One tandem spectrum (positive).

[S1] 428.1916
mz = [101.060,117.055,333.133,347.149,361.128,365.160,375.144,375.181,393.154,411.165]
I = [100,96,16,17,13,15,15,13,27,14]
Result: Likely formula C20H26O9 ([M+NH4]+, ion C20H30NO9+). Elutes at 6.0 min.
Peak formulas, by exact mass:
101.060 C5H9O2+
117.055 C5H9O3+
333.133 C18H21O6+
347.149 C19H23O6+
361.128 C19H21O7+
365.160 C19H25O7+
375.144 C20H23O7+
393.154 C20H25O8+
411.165 C20H27O9+

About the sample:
Source given for the study: environmental samples
MS platform: Q Exactive
Study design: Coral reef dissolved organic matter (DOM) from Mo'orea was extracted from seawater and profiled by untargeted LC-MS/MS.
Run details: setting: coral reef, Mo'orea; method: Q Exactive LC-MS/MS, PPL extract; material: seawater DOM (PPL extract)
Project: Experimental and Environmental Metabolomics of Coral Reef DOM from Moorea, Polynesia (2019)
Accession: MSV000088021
